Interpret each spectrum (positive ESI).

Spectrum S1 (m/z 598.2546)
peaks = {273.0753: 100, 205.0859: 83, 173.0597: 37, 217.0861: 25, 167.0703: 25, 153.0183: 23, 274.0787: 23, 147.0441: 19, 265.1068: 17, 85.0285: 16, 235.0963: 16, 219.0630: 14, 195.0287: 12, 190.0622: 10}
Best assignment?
Not annotated. Retention 2.7 min.

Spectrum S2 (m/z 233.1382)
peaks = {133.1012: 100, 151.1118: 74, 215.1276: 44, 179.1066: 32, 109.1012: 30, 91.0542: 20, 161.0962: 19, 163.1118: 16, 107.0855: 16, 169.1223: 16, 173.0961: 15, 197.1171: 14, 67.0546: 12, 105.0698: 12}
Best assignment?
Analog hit: Hydroxysebacic acid | O=C(O)CCCCCCC(O)CC(=O)O | [M+H]+ | delta +14.0157 | +CH2. Formula C11H20O5, [M+H]+. Treat the relationship as a lead only. Retention 2.7 min.
Peak assignments: 67.0546 = C5H7+; 91.0542 = C7H7+; 105.0698 = C8H9+; 107.0855 = C8H11+; 109.1012 = C8H13+; 133.1012 = C10H13+; 151.1118 = C10H15O+ loss of CH6O4; 161.0962 = C11H13O+ loss of H8O4; 169.1223 = C10H17O2+ loss of CH2O2 + H2O; 179.1066 = C11H15O2+ loss of 3 H2O; 197.1171 = C11H17O3+ loss of 2 H2O; 215.1276 = C11H19O4+ loss of H2O

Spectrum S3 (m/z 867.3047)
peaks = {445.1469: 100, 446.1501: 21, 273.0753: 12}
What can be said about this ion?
Unassigned. Retention 2.7 min.

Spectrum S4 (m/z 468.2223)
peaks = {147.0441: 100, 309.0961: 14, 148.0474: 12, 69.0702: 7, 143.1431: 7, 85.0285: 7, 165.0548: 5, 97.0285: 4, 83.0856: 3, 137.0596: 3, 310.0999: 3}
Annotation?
C23H34NO9+; most likely C23H30O9 as [M+NH4]+. No structure assigned. Estimated probability 0.92. Retention 2.7 min.
Peak assignments: 69.0702 = C5H9+; 85.0285 = C4H5O2+; 143.1431 = C9H19O+; 147.0441 = C9H7O2+; 165.0548 = C9H9O3+; 309.0961 = C15H17O7+

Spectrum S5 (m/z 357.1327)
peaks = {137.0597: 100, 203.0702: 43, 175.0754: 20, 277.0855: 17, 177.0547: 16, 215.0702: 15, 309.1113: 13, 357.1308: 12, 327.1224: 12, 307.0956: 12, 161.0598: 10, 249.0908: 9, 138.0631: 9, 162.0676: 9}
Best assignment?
Ion formula C20H21O6+; adduct and structure open. Estimated probability 1.00. Retention 2.7 min.
Ranked candidates: 0.17 Balanophonin, COc1cc(C2Oc3c(OC)cc(C=CC=O)cc3C2CO)ccc1O as [M+H]+; 0.04 Erythro-Guaiacylglycerol-beta-coniferyl aldehyde ether, COc1cc(C(O)C(CO)Oc2ccc(C=CC=O)cc2OC)ccc1O as [M+H-H2O]+; 0.03 Pluviatilol, COc1cc(C2OCC3C(c4ccc5c(c4)OCO5)OCC23)ccc1O as [M+H]+; 0.76 other
Peak assignments: 137.0597 = C8H9O2+; 161.0598 = C10H9O2+; 175.0754 = C11H11O2+; 177.0547 = C10H9O3+; 203.0702 = C12H11O3+; 215.0702 = C13H11O3+; 249.0908 = C17H13O2+; 277.0855 = C18H13O3+ loss of C2H8O3; 307.0956 = C19H15O4+ loss of CH6O2; 309.1113 = C19H17O4+ loss of CH4O2; 327.1224 = C19H19O5+ loss of CH2O; 357.1308 = precursor

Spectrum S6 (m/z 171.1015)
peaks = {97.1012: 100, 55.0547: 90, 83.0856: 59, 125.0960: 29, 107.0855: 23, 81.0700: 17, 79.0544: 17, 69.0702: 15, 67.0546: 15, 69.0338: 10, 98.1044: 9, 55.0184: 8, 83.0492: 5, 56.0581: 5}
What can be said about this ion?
Ion formula C9H15O3+; adduct and structure open. Likely class: Lactones. Estimated probability 1.00. Retention 2.7 min.
Peak assignments: 55.0184 = C3H3O+; 55.0547 = C4H7+; 67.0546 = C5H7+; 69.0338 = C4H5O+; 69.0702 = C5H9+; 79.0544 = C6H7+ loss of C3H8O3; 81.0700 = C6H9+ loss of C3H6O3; 83.0492 = C5H7O+ loss of C4H8O2; 83.0856 = C6H11+ loss of C3H4O3; 97.1012 = C7H13+ loss of C2H2O3; 107.0855 = C8H11+ loss of CH2O2 + H2O; 125.0960 = C8H13O+ loss of CH2O2

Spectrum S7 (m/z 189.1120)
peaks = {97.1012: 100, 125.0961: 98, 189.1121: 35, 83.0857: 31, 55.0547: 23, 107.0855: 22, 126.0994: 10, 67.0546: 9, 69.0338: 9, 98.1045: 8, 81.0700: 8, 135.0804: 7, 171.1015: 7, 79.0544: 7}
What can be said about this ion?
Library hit: Azelaic acid; C9H16O4; [M+H]+; O=C(O)CCCCCCCC(=O)O. Shorthand FA 9:1;O2. Belongs to Lipids and lipid-like molecules / Fatty Acyls. Retention 2.7 min.
Peak assignments: 55.0547 = C4H7+; 67.0546 = C5H7+; 69.0338 = C4H5O+; 79.0544 = C6H7+; 81.0700 = C6H9+; 83.0857 = C6H11+; 97.1012 = C7H13+ loss of C2H4O4; 107.0855 = C8H11+ loss of CH6O4; 125.0961 = C8H13O+ loss of CH2O2 + H2O; 135.0804 = C9H11O+ loss of 3 H2O; 171.1015 = C9H15O3+ loss of H2O; 189.1121 = precursor

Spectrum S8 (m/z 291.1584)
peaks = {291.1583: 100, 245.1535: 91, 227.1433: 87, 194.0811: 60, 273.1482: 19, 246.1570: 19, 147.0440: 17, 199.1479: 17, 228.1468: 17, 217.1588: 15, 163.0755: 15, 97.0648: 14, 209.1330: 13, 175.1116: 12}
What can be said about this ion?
Ion formula C17H23O4+; adduct and structure open. Estimated probability 1.00. Retention 2.7 min.
Peak assignments: 97.0648 = C6H9O+; 147.0440 = C9H7O2+; 163.0755 = C10H11O2+; 175.1116 = C12H15O+; 199.1479 = C15H19+ loss of C2H4O4; 209.1330 = C16H17+ loss of CH6O4; 217.1588 = C15H21O+ loss of C2H2O3; 227.1433 = C16H19O+ loss of CH2O2 + H2O; 245.1535 = C16H21O2+ loss of CH2O2; 273.1482 = C17H21O3+ loss of H2O; 291.1583 = precursor

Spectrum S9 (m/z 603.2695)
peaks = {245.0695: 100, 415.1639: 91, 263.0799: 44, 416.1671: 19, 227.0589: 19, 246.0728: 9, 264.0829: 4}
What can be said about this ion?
No annotation. Retention 2.7 min.

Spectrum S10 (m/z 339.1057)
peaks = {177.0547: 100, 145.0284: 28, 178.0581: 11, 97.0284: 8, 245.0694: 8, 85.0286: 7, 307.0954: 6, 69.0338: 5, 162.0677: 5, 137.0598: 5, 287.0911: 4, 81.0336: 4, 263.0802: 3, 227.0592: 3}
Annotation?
Ion formula C16H19O8+; adduct and structure open. Likely class: Cinnamic acids and derivatives. Estimated probability 1.00. Retention 2.7 min.
Peak assignments: 69.0338 = C4H5O+; 85.0286 = C4H5O2+; 97.0284 = C5H5O2+; 137.0598 = C8H9O2+; 145.0284 = C9H5O2+; 177.0547 = C10H9O3+

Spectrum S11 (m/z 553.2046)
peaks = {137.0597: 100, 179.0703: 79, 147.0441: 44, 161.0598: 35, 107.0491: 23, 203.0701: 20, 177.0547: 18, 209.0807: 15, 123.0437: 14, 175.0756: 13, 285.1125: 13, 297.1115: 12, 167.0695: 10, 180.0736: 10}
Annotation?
Ion formula C30H33O10+; adduct and structure open. Estimated probability 0.98. Retention 2.8 min.
Peak assignments: 107.0491 = C7H7O+; 123.0437 = C7H7O2+; 137.0597 = C8H9O2+; 147.0441 = C9H7O2+; 161.0598 = C10H9O2+; 167.0695 = C9H11O3+; 175.0756 = C11H11O2+; 177.0547 = C10H9O3+; 179.0703 = C10H11O3+; 203.0701 = C12H11O3+; 209.0807 = C11H13O4+; 285.1125 = C17H17O4+; 297.1115 = C18H17O4+

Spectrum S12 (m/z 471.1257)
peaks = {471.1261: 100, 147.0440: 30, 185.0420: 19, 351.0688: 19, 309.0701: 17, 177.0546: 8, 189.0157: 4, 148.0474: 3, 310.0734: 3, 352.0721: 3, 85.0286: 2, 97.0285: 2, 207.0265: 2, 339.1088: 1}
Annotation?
C22H24NaO10+; most likely C22H24O10 as [M+Na]+. No structure assigned. Likely class: Flavonoids. Estimated probability 0.99. Retention 2.8 min.
Ranked candidates for C22H24O10 [M+Na]+: 0.30 Sakuranin, COc1cc2c(c(OC3OC(CO)C(O)C(O)C3O)c1)C(=O)CC(c1ccc(O)cc1)O2; 0.07 COc1cc(O)c(C(=O)C=Cc2ccc(O)cc2)c(OC2OC(CO)C(O)C(O)C2O)c1; 0.06 COc1cc(OC2OC(CO)C(O)C(O)C2O)cc(O)c1C(=O)C=Cc1ccc(O)cc1; 0.57 other
Peak assignments: 85.0286 = C4H5O2+; 97.0285 = C5H5O2+; 147.0440 = C9H7O2+; 177.0546 = C10H9O3+; 185.0420 = C6H10NaO5+; 189.0157 = C8H6NaO4+; 207.0265 = C8H8NaO5+; 339.1088 = C16H19O8+; 351.0688 = C14H16NaO9+; 471.1261 = precursor

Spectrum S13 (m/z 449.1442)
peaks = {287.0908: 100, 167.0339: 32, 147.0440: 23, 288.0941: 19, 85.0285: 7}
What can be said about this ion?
C22H25O10+; most likely C22H24O10 as [M+H]+. No structure assigned. Likely class: Flavonoids. Estimated probability 1.00. Retention 2.8 min.
Ranked candidates for C22H24O10 [M+H]+: 0.35 Sakuranin, COc1cc2c(c(OC3OC(CO)C(O)C(O)C3O)c1)C(=O)CC(c1ccc(O)cc1)O2; 0.12 COc1cc(O)c2c(c1)OC(c1ccc(OC3OC(CO)C(O)C(O)C3O)cc1)CC2=O; 0.53 other
Peak assignments: 85.0285 = C4H5O2+; 147.0440 = C9H7O2+; 167.0339 = C8H7O4+; 287.0908 = C16H15O5+

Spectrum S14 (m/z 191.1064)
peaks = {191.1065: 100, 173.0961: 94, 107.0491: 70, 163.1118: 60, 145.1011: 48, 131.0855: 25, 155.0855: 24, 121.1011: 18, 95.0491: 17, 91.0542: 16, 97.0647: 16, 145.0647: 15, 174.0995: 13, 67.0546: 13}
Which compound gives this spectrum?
Ion formula C12H15O2+; adduct and structure open. Estimated probability 1.00. Retention 2.8 min.
Peak assignments: 67.0546 = C5H7+; 91.0542 = C7H7+; 95.0491 = C6H7O+ loss of C6H8O; 97.0647 = C6H9O+ loss of C6H6O; 107.0491 = C7H7O+ loss of C5H8O; 121.1011 = C9H13+ loss of C3H2O2; 131.0855 = C10H11+ loss of C2H4O2; 145.0647 = C10H9O+ loss of C2H6O; 145.1011 = C11H13+ loss of CH2O2; 155.0855 = C12H11+ loss of 2 H2O; 163.1118 = C11H15O+ loss of CO; 173.0961 = C12H13O+ loss of H2O; 191.1065 = precursor

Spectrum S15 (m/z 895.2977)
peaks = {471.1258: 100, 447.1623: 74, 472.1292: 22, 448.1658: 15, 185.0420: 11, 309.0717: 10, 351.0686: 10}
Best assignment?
Unassigned. Retention 2.8 min.

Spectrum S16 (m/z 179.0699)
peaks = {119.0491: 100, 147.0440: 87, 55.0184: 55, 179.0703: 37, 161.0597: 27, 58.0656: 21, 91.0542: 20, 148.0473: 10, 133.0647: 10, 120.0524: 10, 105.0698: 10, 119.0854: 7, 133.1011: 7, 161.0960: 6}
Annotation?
Ion formula C10H11O3+; adduct and structure open. Estimated probability 1.00. Possibly an in-source product of S11. Retention 2.8 min.
Peak assignments: 55.0184 = C3H3O+; 91.0542 = C7H7+ loss of C3H4O3; 105.0698 = C8H9+ loss of C2H2O3; 119.0491 = C8H7O+ loss of C2H4O2; 133.0647 = C9H9O+ loss of CH2O2; 147.0440 = C9H7O2+ loss of CH4O; 161.0597 = C10H9O2+ loss of H2O; 179.0703 = precursor

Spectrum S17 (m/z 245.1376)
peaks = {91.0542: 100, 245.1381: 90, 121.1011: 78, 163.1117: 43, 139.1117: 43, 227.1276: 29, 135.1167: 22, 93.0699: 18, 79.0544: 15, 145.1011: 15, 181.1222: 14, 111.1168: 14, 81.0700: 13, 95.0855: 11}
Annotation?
C12H21O5+; most likely C12H20O5 as [M+H]+. No structure assigned. Estimated probability 0.92. Retention 2.8 min.
Ranked candidates for C12H20O5 [M+H]+: 0.09 Pandangolide 1a, CC1CCCCCC(O)C(=O)C(O)CC(=O)O1; 0.05 6-[5-(carboxymethyl)oxolan-2-yl]hexanoic acid, O=C(O)CCCCCC1CCC(CC(=O)O)O1; 0.03 O=C(O)CCCCCCCC1OC(=O)CC1O; 0.83 other
Peak assignments: 79.0544 = C6H7+; 81.0700 = C6H9+; 91.0542 = C7H7+; 93.0699 = C7H9+; 95.0855 = C7H11+; 111.1168 = C8H15+; 121.1011 = C9H13+; 135.1167 = C10H15+; 139.1117 = C9H15O+; 145.1011 = C11H13+; 163.1117 = C11H15O+ loss of CH6O4; 181.1222 = C11H17O2+ loss of CH2O2 + H2O; 227.1276 = C12H19O4+ loss of H2O; 245.1381 = precursor

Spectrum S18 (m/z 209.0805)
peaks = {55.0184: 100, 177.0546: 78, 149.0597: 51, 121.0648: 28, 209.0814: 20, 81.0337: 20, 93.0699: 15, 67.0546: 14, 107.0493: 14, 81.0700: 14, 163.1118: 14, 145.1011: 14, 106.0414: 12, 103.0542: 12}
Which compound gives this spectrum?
Ion formula C11H13O4+; adduct and structure open. Estimated probability 1.00. Retention 2.8 min.
Peak assignments: 55.0184 = C3H3O+; 67.0546 = C5H7+; 81.0337 = C5H5O+; 81.0700 = C6H9+; 93.0699 = C7H9+; 103.0542 = C8H7+; 106.0414 = C7H6O+•; 107.0493 = C7H7O+; 121.0648 = C8H9O+ loss of C3H4O3; 149.0597 = C9H9O2+ loss of C2H4O2; 177.0546 = C10H9O3+ loss of CH4O; 209.0814 = precursor

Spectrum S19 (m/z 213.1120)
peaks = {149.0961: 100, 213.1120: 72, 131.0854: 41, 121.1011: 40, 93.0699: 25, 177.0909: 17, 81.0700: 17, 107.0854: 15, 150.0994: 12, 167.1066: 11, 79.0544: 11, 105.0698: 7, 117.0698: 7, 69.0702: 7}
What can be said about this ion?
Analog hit: FA 12:2;O2 | [M+H]+ | delta -16.0313 | -CH4. Likely C11H16O4, observed as [M+H]+. The link is tentative. Retention 2.8 min.
Peak assignments: 69.0702 = C5H9+; 79.0544 = C6H7+; 81.0700 = C6H9+; 93.0699 = C7H9+; 105.0698 = C8H9+; 107.0854 = C8H11+; 117.0698 = C9H9+ loss of C2H8O4; 121.1011 = C9H13+ loss of C2H4O4; 131.0854 = C10H11+ loss of CH6O4; 149.0961 = C10H13O+ loss of CH2O2 + H2O; 167.1066 = C10H15O2+ loss of CH2O2; 177.0909 = C11H13O2+ loss of 2 H2O; 213.1120 = precursor

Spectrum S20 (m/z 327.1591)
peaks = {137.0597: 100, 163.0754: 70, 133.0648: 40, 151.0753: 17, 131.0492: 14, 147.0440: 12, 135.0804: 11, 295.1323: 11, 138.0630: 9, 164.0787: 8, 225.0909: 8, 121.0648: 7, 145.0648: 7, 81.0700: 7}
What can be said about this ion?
Ion formula C20H23O4+; adduct and structure open. Estimated probability 1.00. Retention 2.9 min.
Peak assignments: 81.0700 = C6H9+; 121.0648 = C8H9O+; 131.0492 = C9H7O+; 133.0648 = C9H9O+; 135.0804 = C9H11O+; 137.0597 = C8H9O2+; 145.0648 = C10H9O+; 147.0440 = C9H7O2+; 151.0753 = C9H11O2+; 163.0754 = C10H11O2+; 225.0909 = C15H13O2+; 295.1323 = C19H19O3+ loss of CH4O

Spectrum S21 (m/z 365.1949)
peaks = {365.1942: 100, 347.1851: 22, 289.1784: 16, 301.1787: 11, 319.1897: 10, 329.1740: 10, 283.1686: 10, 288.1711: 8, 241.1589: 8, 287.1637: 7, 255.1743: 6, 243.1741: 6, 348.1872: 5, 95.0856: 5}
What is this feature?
Ion formula C20H29O6+; adduct and structure open. Estimated probability 0.99. Retention 2.9 min.
Peak assignments: 95.0856 = C7H11+; 241.1589 = C17H21O+; 243.1741 = C17H23O+; 255.1743 = C18H23O+; 283.1686 = C19H23O2+ loss of CH6O4; 287.1637 = C18H23O3+ loss of C2H6O3; 288.1711 = C18H24O3+•; 289.1784 = C18H25O3+ loss of C2H4O3; 301.1787 = C19H25O3+ loss of CH2O2 + H2O; 319.1897 = C19H27O4+ loss of CH2O2; 329.1740 = C20H25O4+ loss of 2 H2O; 347.1851 = C20H27O5+ loss of H2O; 365.1942 = precursor

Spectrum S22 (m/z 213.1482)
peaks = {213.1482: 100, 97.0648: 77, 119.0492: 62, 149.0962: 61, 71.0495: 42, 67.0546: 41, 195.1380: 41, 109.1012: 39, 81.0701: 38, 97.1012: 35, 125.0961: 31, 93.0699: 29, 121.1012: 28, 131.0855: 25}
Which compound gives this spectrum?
Ion formula C12H21O3+; adduct and structure open. Estimated probability 1.00. Retention 2.9 min.
Peak assignments: 67.0546 = C5H7+; 71.0495 = C4H7O+; 81.0701 = C6H9+; 93.0699 = C7H9+; 97.0648 = C6H9O+; 97.1012 = C7H13+; 109.1012 = C8H13+; 121.1012 = C9H13+ loss of C3H8O3; 125.0961 = C8H13O+ loss of C4H8O2; 131.0855 = C10H11+ loss of C2H10O3; 149.0962 = C10H13O+ loss of C2H8O2; 195.1380 = C12H19O2+ loss of H2O; 213.1482 = precursor

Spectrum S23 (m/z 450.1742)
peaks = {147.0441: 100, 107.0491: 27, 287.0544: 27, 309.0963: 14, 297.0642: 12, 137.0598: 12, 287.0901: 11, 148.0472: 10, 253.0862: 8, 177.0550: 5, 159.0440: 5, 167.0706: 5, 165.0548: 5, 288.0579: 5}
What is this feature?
C22H28NO9+; most likely C22H24O9 as [M+NH4]+. No structure assigned. Likely class: Cinnamic acids and derivatives. Estimated probability 0.95. Retention 2.9 min.
Peak assignments: 107.0491 = C7H7O+; 137.0598 = C8H9O2+; 147.0441 = C9H7O2+; 159.0440 = C10H7O2+; 165.0548 = C9H9O3+; 167.0706 = C9H11O3+; 177.0550 = C10H9O3+; 253.0862 = C16H13O3+; 287.0544 = C15H11O6+; 287.0901 = C16H15O5+; 309.0963 = C15H17O7+

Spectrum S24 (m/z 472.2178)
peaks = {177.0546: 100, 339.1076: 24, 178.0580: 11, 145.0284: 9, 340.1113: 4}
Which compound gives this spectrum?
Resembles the [M+NH4]+ spectrum of Grandidentoside (O=C(C=Cc1ccc(O)c(O)c1)OC1C(OC2CCCCC2O)OC(CO)C(O)C1O, m/z 458.2021); the precursor differs by +CH2. That gives C22H30O10 ([M+NH4]+). Likely change: one more CH2 (methylated form or homolog). Retention 2.9 min.
Peak assignments: 145.0284 = C9H5O2+; 177.0546 = C10H9O3+; 339.1076 = C16H19O8+

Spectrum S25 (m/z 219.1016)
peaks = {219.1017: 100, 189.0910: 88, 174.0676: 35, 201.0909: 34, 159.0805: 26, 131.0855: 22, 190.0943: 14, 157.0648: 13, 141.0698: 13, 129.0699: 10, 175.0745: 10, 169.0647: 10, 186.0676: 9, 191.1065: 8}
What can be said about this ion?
Ion formula C13H15O3+; adduct and structure open. Estimated probability 1.00. Retention 2.9 min.
Peak assignments: 129.0699 = C10H9+ loss of C3H6O3; 131.0855 = C10H11+ loss of C3H4O3; 141.0698 = C11H9+ loss of C2H6O3; 157.0648 = C11H9O+ loss of C2H6O2; 159.0805 = C11H11O+ loss of C2H4O2; 169.0647 = C12H9O+ loss of CH6O2; 174.0676 = C11H10O2+•; 175.0745 = C11H11O2+ loss of C2H4O; 189.0910 = C12H13O2+ loss of CH2O; 191.1065 = C12H15O2+ loss of CO; 201.0909 = C13H13O2+ loss of H2O; 219.1017 = precursor

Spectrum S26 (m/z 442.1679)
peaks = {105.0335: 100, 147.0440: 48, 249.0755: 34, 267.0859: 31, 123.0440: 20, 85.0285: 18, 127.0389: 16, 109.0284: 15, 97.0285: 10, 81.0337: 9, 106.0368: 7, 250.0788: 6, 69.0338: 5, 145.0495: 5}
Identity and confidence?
C20H28NO10+; most likely C20H24O10 as [M+NH4]+. No structure assigned. Estimated probability 0.95. Retention 3.0 min.
Peak assignments: 69.0338 = C4H5O+; 81.0337 = C5H5O+; 85.0285 = C4H5O2+; 97.0285 = C5H5O2+; 105.0335 = C7H5O+; 109.0284 = C6H5O2+; 123.0440 = C7H7O2+; 127.0389 = C6H7O3+; 145.0495 = C6H9O4+; 147.0440 = C9H7O2+; 249.0755 = C13H13O5+; 267.0859 = C13H15O6+

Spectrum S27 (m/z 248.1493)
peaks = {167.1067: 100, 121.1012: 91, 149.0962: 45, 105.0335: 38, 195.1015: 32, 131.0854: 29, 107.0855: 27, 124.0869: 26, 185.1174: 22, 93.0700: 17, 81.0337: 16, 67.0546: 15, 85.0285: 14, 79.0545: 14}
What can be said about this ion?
C11H22NO5+; most likely C11H18O5 as [M+NH4]+. No structure assigned. Estimated probability 0.95. Retention 3.0 min.
Peak assignments: 67.0546 = C5H7+; 79.0545 = C6H7+; 81.0337 = C5H5O+; 85.0285 = C4H5O2+; 93.0700 = C7H9+; 105.0335 = C7H5O+; 107.0855 = C8H11+; 121.1012 = C9H13+; 131.0854 = C10H11+; 149.0962 = C10H13O+ loss of CH9NO4; 167.1067 = C10H15O2+ loss of CH7NO3; 185.1174 = C10H17O3+ loss of CH5NO2; 195.1015 = C11H15O3+ loss of 2 H2O + NH3

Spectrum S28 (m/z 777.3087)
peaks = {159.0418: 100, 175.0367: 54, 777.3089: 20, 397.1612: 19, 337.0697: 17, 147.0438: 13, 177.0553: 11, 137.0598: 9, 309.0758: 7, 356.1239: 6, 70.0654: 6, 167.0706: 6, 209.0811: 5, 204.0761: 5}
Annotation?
Unassigned. Retention 3.0 min.

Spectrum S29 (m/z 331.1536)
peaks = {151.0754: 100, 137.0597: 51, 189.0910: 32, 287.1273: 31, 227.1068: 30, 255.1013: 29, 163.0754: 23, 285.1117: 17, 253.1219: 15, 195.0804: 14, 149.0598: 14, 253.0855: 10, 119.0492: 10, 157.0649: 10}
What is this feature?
Ion formula C19H23O5+; adduct and structure open. Estimated probability 1.00. Retention 3.0 min.
Peak assignments: 119.0492 = C8H7O+; 137.0597 = C8H9O2+; 149.0598 = C9H9O2+; 151.0754 = C9H11O2+; 157.0649 = C11H9O+; 163.0754 = C10H11O2+; 189.0910 = C12H13O2+; 195.0804 = C14H11O+; 227.1068 = C15H15O2+; 253.0855 = C16H13O3+ loss of C3H10O2; 253.1219 = C17H17O2+ loss of C2H6O3; 255.1013 = C16H15O3+ loss of C3H8O2; 285.1117 = C17H17O4+ loss of C2H6O; 287.1273 = C17H19O4+ loss of C2H4O

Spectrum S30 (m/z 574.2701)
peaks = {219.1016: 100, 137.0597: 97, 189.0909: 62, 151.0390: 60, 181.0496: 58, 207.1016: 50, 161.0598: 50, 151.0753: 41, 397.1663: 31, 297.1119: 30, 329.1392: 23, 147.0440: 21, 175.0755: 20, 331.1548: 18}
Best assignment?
Unassigned. Retention 3.0 min.

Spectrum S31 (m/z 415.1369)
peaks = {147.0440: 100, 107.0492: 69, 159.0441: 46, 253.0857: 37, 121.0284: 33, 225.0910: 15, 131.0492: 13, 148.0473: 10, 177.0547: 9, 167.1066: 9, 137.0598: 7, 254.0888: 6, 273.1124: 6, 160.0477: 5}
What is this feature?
Ion formula C22H23O8+; adduct and structure open. Estimated probability 0.98. Retention 3.0 min.
Peak assignments: 107.0492 = C7H7O+; 121.0284 = C7H5O2+; 131.0492 = C9H7O+; 137.0598 = C8H9O2+; 147.0440 = C9H7O2+; 159.0441 = C10H7O2+; 167.1066 = C10H15O2+; 177.0547 = C10H9O3+; 225.0910 = C15H13O2+; 253.0857 = C16H13O3+; 273.1124 = C16H17O4+

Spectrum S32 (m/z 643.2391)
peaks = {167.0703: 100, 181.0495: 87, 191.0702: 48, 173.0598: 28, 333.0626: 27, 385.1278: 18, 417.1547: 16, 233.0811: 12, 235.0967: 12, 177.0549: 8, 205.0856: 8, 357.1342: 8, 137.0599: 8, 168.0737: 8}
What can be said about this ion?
C33H39O13+; most likely C33H38O13 as [M+H]+. No structure assigned. Likely class: Furanoid lignans. Estimated probability 0.87. Retention 3.0 min.
Peak assignments: 137.0599 = C8H9O2+; 167.0703 = C9H11O3+; 173.0598 = C11H9O2+; 177.0549 = C10H9O3+; 181.0495 = C9H9O4+; 191.0702 = C11H11O3+; 205.0856 = C12H13O3+; 233.0811 = C13H13O4+; 235.0967 = C13H15O4+; 357.1342 = C20H21O6+; 385.1278 = C21H21O7+; 417.1547 = C22H25O8+

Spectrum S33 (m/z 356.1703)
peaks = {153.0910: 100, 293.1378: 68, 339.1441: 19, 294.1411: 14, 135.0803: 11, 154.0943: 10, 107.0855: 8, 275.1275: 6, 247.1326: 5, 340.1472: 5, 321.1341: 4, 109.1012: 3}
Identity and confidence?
C17H26NO7+; most likely C17H22O7 as [M+NH4]+. No structure assigned. Estimated probability 0.98. Retention 3.0 min.
Peak assignments: 107.0855 = C8H11+; 135.0803 = C9H11O+; 153.0910 = C9H13O2+; 247.1326 = C15H19O3+; 275.1275 = C16H19O4+ loss of CH7NO3; 293.1378 = C16H21O5+ loss of CH5NO2; 321.1341 = C17H21O6+ loss of H2O + NH3; 339.1441 = C17H23O7+ loss of NH3

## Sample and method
Sample origin: Mus musculus
MS platform: Q Exactive
Study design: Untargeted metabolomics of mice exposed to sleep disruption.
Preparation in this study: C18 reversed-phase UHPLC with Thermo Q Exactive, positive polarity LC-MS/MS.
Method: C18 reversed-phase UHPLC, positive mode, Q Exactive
Strain: C57BL/6N
Treatment: sleep disruption (group not specified)
Title: ONR MouseStudy
Tags: Sleep disruption
